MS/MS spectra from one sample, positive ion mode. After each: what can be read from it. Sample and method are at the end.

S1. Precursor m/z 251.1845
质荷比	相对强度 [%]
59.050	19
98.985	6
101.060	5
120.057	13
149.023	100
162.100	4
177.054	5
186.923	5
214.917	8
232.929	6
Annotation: No confident match or formula. Retention 0.5 min.

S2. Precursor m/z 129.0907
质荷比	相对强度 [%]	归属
55.055	64	C4H7+ (loss of C3H6O2)
69.070	100	C5H9+ (loss of C2H4O2)
70.942	13
71.050	57	C4H7O+ (loss of C3H6O)
73.065	22	C4H9O+ (loss of C3H4O)
83.049	15	C5H7O+ (loss of C2H6O)
83.086	80	C6H11+ (loss of CH2O2)
88.076	36
111.080	43	C7H11O+ (loss of H2O)
129.090	17	precursor
Annotation: C7H13O2+; most likely C7H12O2 as [M+H]+. No structure assigned. Estimated probability 0.92. Retention 0.5 min.

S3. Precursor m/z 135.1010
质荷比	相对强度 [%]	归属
59.050	3
73.029	2
73.065	100	C4H9O+ (loss of C2H6O2)
74.069	1
89.060	23	C4H9O2+ (loss of C2H6O)
95.049	6
107.049	8
Annotation: Composition C6H15O3+; not identified further. May be an in-source fragment. Estimated probability 1.00. Retention 0.5 min.

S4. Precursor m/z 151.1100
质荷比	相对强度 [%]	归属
59.050	21	C3H7O+ (loss of C7H8)
73.065	100	C4H9O+ (loss of C6H6)
89.060	77
93.070	14	C7H9+ (loss of C3H6O)
107.086	28	C8H11+ (loss of C2H4O)
109.065	36	C7H9O+ (loss of C3H6)
117.091	20
133.101	11	C10H13+ (loss of H2O)
135.101	40
151.111	25	precursor
Annotation: Composition C10H15O+; not identified further. Estimated probability 0.92. Retention 0.5 min.

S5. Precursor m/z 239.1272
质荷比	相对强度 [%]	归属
59.050	29	C3H7O+
89.060	6	C4H9O2+
91.055	4
103.075	13	C5H11O2+
105.034	100	C7H5O+
106.037	4
148.813	3
149.060	3
163.075	80	C10H11O2+ (loss of C3H8O2)
231.751	3
Annotation: C13H19O4+; most likely C13H18O4 as [M+H]+. No structure assigned. Estimated probability 0.99. Retention 0.7 min.
Structure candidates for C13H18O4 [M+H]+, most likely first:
  2-[2-(2-methoxyethoxy)ethoxy]-1-phenylethanone, COCCOCCOCC(=O)c1ccccc1: 14%
  1-(2-hydroxypropoxy)propan-2-yl benzoate, CC(O)COCC(C)OC(=O)c1ccccc1: 9%
  other: 77%

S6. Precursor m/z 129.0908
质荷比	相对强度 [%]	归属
55.055	60	C4H7+ (loss of C3H6O2)
59.050	13	C3H7O+ (loss of C4H6O)
69.070	100	C5H9+ (loss of C2H4O2)
71.050	55	C4H7O+ (loss of C3H6O)
73.065	25	C4H9O+ (loss of C3H4O)
83.049	12	C5H7O+ (loss of C2H6O)
83.086	73	C6H11+ (loss of CH2O2)
88.076	34
111.080	48	C7H11O+ (loss of H2O)
129.091	18	precursor
Annotation: C7H13O2+; most likely C7H12O2 as [M+H]+. No structure assigned. Estimated probability 0.92. Retention 0.7 min.

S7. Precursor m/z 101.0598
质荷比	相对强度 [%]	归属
55.055	98	C4H7+ (loss of CH2O2)
56.965	51
57.071	21	C4H9+ (loss of CO2)
59.050	55	C3H7O+ (loss of C2H2O)
74.061	19
74.097	26
79.018	29
83.049	86	C5H7O+ (loss of H2O)
85.029	11	C4H5O2+ (loss of CH4)
101.060	100	precursor
Annotation: Composition C5H9O2+; not identified further. May be an in-source fragment. Estimated probability 1.00. Retention 0.8 min.

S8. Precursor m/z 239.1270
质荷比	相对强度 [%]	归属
59.050	28	C3H7O+
103.076	9	C5H11O2+
105.034	100	C7H5O+
119.085	4	C9H11+
143.817	4
148.809	4
149.023	6
163.075	86	C10H11O2+ (loss of C3H8O2)
221.086	5
222.797	4
Annotation: C13H19O4+; most likely C13H18O4 as [M+H]+. No structure assigned. Estimated probability 0.98. Retention 1.0 min.
Structure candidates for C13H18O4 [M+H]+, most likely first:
  2-[2-(2-methoxyethoxy)ethoxy]-1-phenylethanone, COCCOCCOCC(=O)c1ccccc1: 14%
  1-(2-hydroxypropoxy)propan-2-yl benzoate, CC(O)COCC(C)OC(=O)c1ccccc1: 9%
  other: 77%

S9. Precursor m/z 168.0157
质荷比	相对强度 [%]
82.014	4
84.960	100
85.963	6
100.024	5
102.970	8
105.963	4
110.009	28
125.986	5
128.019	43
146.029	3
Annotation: Unknown. Retention 1.2 min.

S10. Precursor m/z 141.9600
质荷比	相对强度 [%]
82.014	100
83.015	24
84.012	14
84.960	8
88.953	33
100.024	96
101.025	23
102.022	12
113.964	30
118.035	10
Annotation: Unknown. Retention 1.2 min.

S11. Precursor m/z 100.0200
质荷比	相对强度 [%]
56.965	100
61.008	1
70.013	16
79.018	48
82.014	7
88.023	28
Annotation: No annotation. Retention 1.2 min.

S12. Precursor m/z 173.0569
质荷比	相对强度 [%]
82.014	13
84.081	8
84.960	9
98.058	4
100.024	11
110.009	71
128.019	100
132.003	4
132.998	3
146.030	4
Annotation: Not annotated. Retention 1.2 min.

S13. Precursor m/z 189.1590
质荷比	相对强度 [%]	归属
60.081	37	C3H10N+
70.066	33	C4H8N+
72.081	80	C4H10N+
76.076	19	C3H10NO+
84.081	67	C5H10N+
84.960	95
112.076	40	C6H10NO+ (loss of C3H11NO)
125.986	27
130.086	100	C6H12NO2+ (loss of C3H9N)
189.159	69	precursor
Annotation: Composition C9H21N2O2+; not identified further. Class: Carboxylic acids and derivatives. Estimated probability 1.00. Retention 1.4 min.

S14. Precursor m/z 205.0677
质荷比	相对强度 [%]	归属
60.081	9
72.081	1
85.029	53	C4H5O2+
86.032	4
118.834	1
142.141	1
144.102	1
145.049	4	C6H9O4+ (loss of H5NaO2)
149.023	4
205.068	100	precursor
Annotation: Mannitol, OCC(O)C(O)C(O)C(O)CO or a close isomer (C6H14O6, [M+Na]+). Class: Organooxygen compounds. Estimated probability 0.93. Retention 1.4 min.
Structure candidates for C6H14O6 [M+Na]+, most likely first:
  Mannitol, OCC(O)C(O)C(O)C(O)CO: 93%
  other: 7%

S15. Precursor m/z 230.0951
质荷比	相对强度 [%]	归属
60.081	32	C3H10N+
70.066	6	C4H8N+
85.029	27	C4H5O2+
118.086	3
127.032	100	C5H7N2S+
128.036	3
175.045	8
184.063	17
186.106	58	C8H16N3S+ (loss of CO2)
230.095	9	precursor
Annotation: Composition C9H16N3O2S+; not identified further. Estimated probability 1.00. Retention 1.5 min.

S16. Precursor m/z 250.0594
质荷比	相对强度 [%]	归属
86.097	100	C5H12N+
104.107	10	C5H14NO+
118.086	9
134.118	21
149.023	41
161.095	34
175.045	9
190.986	17	C4H9KO4P+ (loss of C3H9N)
223.066	11
250.060	11	precursor
Annotation: Composition C7H18KNO4P+; not identified further. This ion alone may not settle the call. Estimated probability 0.95. Retention 1.5 min.

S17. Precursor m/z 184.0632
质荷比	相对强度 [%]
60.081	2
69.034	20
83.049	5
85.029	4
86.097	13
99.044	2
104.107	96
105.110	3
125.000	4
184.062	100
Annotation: Unknown. Retention 1.5 min.

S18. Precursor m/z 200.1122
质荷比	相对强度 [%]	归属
69.034	100	C4H5O+
83.050	21	C5H7O+
85.029	14	C4H5O2+
87.044	8	C4H7O2+
99.044	17	C5H7O2+
111.044	20	C6H7O2+ (loss of H11NO4)
129.054	24	C6H9O3+ (loss of H9NO3)
147.065	43	C6H11O4+ (loss of 2 H2O + NH3)
165.075	19	C6H13O5+ (loss of H2O + NH3)
184.063	29
Annotation: [M+NH4]+ of C6H14O6. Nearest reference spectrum Mannitol, OCC(O)C(O)C(O)C(O)CO; the fit is partial, so an isomer is as likely. Retention 1.5 min.

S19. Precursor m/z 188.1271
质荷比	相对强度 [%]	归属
60.081	19	C3H10N+
84.081	29	C5H10N+
104.107	33	C5H14NO+ (loss of C4H4O2)
105.110	18
126.091	28	C7H12NO+ (loss of C2H6O2)
130.086	12	C6H12NO2+ (loss of C3H6O)
142.038	14
144.138	90	C8H18NO+ (loss of CO2)
164.983	14
188.127	100	precursor
Annotation: Composition C9H18NO3+; not identified further. Estimated probability 0.95. Retention 1.6 min.

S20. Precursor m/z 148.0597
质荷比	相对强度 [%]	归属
72.920	2
84.045	100	C4H6NO+ (loss of CH2O2 + H2O)
85.048	4
102.055	24	C4H8NO2+ (loss of CH2O2)
130.050	27	C5H8NO3+ (loss of H2O)
148.060	4	precursor
Annotation: Composition C5H10NO4+; not identified further. Estimated probability 1.00. Retention 1.6 min.

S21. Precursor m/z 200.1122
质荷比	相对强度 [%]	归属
69.034	100	C4H5O+
83.049	22	C5H7O+
85.029	14	C4H5O2+
87.044	9	C4H7O2+
99.044	17	C5H7O2+
111.044	20	C6H7O2+ (loss of H11NO4)
129.054	26	C6H9O3+ (loss of H9NO3)
147.065	44	C6H11O4+ (loss of 2 H2O + NH3)
165.075	19	C6H13O5+ (loss of H2O + NH3)
184.063	22
Annotation: Tentative: Mannitol (C6H14O6, [M+NH4]+), OCC(O)C(O)C(O)C(O)CO, or a close isomer. Regioisomers cannot be ruled out by MS2. Retention 1.7 min.

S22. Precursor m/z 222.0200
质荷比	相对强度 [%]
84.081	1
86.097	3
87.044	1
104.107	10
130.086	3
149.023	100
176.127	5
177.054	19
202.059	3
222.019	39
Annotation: Not annotated. Retention 1.7 min.

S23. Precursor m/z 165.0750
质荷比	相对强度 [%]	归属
57.034	13	C3H5O+
69.034	100	C4H5O+ (loss of C2H8O4)
83.050	37	C5H7O+ (loss of CH6O4)
85.029	35	C4H5O2+ (loss of C2H8O3)
99.044	22	C5H7O2+ (loss of CH6O3)
111.044	22	C6H7O2+ (loss of 3 H2O)
120.081	27
129.054	19	C6H9O3+ (loss of 2 H2O)
147.065	22	C6H11O4+ (loss of H2O)
165.075	26	precursor
Annotation: Level 3: C6H14O6 | [M+H-H2O]+ | Mannitol or isomer | C(O)(C(O)CO)C(O)C(O)CO Regioisomers cannot be ruled out by MS2. Retention 1.8 min.

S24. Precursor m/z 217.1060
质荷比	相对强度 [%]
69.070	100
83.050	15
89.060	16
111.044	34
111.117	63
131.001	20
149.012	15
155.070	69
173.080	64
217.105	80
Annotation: Unassigned. Retention 1.8 min.

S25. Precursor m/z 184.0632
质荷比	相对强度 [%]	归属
69.034	15	C4H5O+
80.016	2
83.050	2
85.028	1
86.097	3
90.022	2
104.107	92	C5H14NO+ (loss of SO3)
111.044	2
113.933	2
184.063	100	precursor
Annotation: Composition C5H14NO4S+; not identified further. Class: Organic sulfuric acids and derivatives. Estimated probability 1.00. Retention 1.8 min.

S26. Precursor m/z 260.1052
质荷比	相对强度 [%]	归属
60.081	3
84.081	3
85.029	6	C4H5O2+
86.097	4
104.107	8	C5H14NO+
144.102	6	C7H14NO2+
157.043	6	C6H9N2OS+
201.093	100
216.116	15	C9H18N3OS+ (loss of CO2)
260.106	12	precursor
Annotation: Formula only (level 4): C10H17N3O3S, [M+H]+. Retention 1.8 min.

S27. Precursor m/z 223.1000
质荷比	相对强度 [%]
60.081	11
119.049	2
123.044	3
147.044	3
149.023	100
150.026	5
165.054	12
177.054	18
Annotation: No annotation. Retention 1.8 min.

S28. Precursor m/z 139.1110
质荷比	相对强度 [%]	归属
56.965	39
69.070	49	C5H9+ (loss of C4H6O)
74.097	89
81.070	36	C6H9+ (loss of C3H6O)
83.049	100	C5H7O+ (loss of C4H8)
84.960	78
87.044	46
93.070	71	C7H9+ (loss of C2H6O)
121.101	54	C9H13+ (loss of H2O)
139.111	100	precursor
Annotation: Composition C9H15O+; not identified further. Estimated probability 1.00. Retention 1.9 min.
Structure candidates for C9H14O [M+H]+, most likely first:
  Trans,cis-2,6-Nonadienal, CCC=CCCC=CC=O: 13%
  7-methyloct-6-en-1-yn-3-ol, C#CC(O)CCC=C(C)C: 5%
  CC(C)C1C=CC(=O)CC1: 5%
  other: 77%

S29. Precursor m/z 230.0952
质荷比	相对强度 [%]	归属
60.081	30	C3H10N+
72.081	5	C4H10N+
86.097	4	C5H12N+
104.107	6	C5H14NO+
127.032	100	C5H7N2S+
184.063	33
186.105	62	C8H16N3S+ (loss of CO2)
187.109	4
209.059	7
230.095	12	precursor
Annotation: Composition C9H16N3O2S+; not identified further. Class: Carboxylic acids and derivatives. Estimated probability 1.00. Retention 1.9 min.

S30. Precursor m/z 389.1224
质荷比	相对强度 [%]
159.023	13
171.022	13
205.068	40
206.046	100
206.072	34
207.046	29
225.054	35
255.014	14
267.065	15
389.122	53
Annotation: No annotation. Retention 1.9 min.

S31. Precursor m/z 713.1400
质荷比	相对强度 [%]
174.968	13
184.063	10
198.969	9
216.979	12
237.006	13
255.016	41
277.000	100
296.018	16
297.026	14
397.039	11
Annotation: No annotation. Retention 1.9 min.

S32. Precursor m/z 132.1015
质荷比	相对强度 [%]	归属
69.070	4	C5H9+ (loss of CH5NO2)
72.938	9
75.010	9
84.015	22
86.097	100	C5H12N+ (loss of CH2O2)
87.100	4
90.015	3
93.021	11
113.964	7
132.102	7	precursor
Annotation: C6H14NO2+; most likely C6H13NO2 as [M+H]+. No structure assigned. Estimated probability 0.92. Retention 2.0 min.
Structure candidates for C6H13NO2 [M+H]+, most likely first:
  Leucine, CC(C)CC(N)C(=O)O: 13%
  Norleucine, CCCCC(N)C(=O)O: 3%
  other: 84%

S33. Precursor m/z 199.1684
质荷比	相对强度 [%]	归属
69.034	100	C4H5O+
69.070	76	C5H9+
83.049	26	C5H7O+
85.029	16	C4H5O2+
99.044	18	C5H7O2+
111.044	18
111.117	38	C8H15+ (loss of C4H8O2)
129.054	26
147.065	39
165.075	21
Annotation: Composition C12H23O2+; not identified further. Estimated probability 0.91. Retention 2.1 min.

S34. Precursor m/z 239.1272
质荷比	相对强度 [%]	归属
59.050	35	C3H7O+
89.060	7	C4H9O2+
103.075	14	C5H11O2+
105.034	100	C7H5O+
149.023	6
163.075	84	C10H11O2+ (loss of C3H8O2)
164.984	53
170.914	6
181.049	6	C9H9O4+ (loss of C4H10)
193.929	29
Annotation: C13H19O4+; most likely C13H18O4 as [M+H]+. No structure assigned. Estimated probability 0.94. Retention 2.1 min.
Structure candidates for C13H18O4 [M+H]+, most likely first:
  2-[2-(2-methoxyethoxy)ethoxy]-1-phenylethanone, COCCOCCOCC(=O)c1ccccc1: 14%
  1-(2-hydroxypropoxy)propan-2-yl benzoate, CC(O)COCC(C)OC(=O)c1ccccc1: 9%
  other: 77%

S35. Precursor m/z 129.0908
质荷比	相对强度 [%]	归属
55.055	62	C4H7+ (loss of C3H6O2)
68.998	53
69.034	25	C4H5O+ (loss of C3H8O)
69.070	100	C5H9+ (loss of C2H4O2)
71.050	54	C4H7O+ (loss of C3H6O)
83.049	33	C5H7O+ (loss of C2H6O)
83.086	77	C6H11+ (loss of CH2O2)
84.045	73
88.076	37
111.080	44	C7H11O+ (loss of H2O)
Annotation: C7H13O2+; most likely C7H12O2 as [M+H]+. No structure assigned. Estimated probability 0.90. Retention 2.2 min.

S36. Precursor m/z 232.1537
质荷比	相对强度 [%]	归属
60.081	6	C3H10N+
72.081	100	C4H10N+
85.029	72	C4H5O2+
86.096	6	C5H12N+
173.080	6	C8H13O4+ (loss of C3H9N)
186.957	8
196.978	10
204.968	10
214.990	35
232.154	11	precursor
Annotation: acylcarnitine; CAR 4:0; C11H21NO4; [M+H]+. Retention 2.2 min.

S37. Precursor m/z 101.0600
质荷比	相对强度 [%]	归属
53.039	8	C4H5+ (loss of CH4O2)
55.055	95	C4H7+ (loss of CH2O2)
56.965	19
57.070	7	C4H9+ (loss of CO2)
59.050	44	C3H7O+ (loss of C2H2O)
73.029	8	C3H5O2+ (loss of C2H4)
74.061	10
74.097	25
83.050	100	C5H7O+ (loss of H2O)
101.060	94	precursor
Annotation: C5H9O2+; most likely C5H8O2 as [M+H]+. No structure assigned. Estimated probability 0.99. Retention 2.3 min.
Structure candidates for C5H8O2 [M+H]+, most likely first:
  Acetylacetone, CC(=O)CC(C)=O: 35%
  4-Oxopentanal, CC(=O)CCC=O: 10%
  Glutaraldehyde, O=CCCCC=O: 9%
  other: 46%

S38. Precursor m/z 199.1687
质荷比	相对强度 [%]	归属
69.034	50	C4H5O+
69.070	100	C5H9+
74.097	16
83.049	9	C5H7O+
83.086	8	C6H11+
111.044	12
111.117	45	C8H15+ (loss of C4H8O2)
129.055	13
147.065	16
165.076	11
Annotation: Composition C12H23O2+; not identified further. Estimated probability 0.91. Retention 2.3 min.

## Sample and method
Listed for the study as a whole: Bacteria, Fungi
Instrument: Q Exactive Plus
Study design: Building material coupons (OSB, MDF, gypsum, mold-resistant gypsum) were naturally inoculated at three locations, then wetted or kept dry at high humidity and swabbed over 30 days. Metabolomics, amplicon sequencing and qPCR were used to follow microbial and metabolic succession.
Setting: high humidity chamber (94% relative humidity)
Material: building material coupon swab
Project: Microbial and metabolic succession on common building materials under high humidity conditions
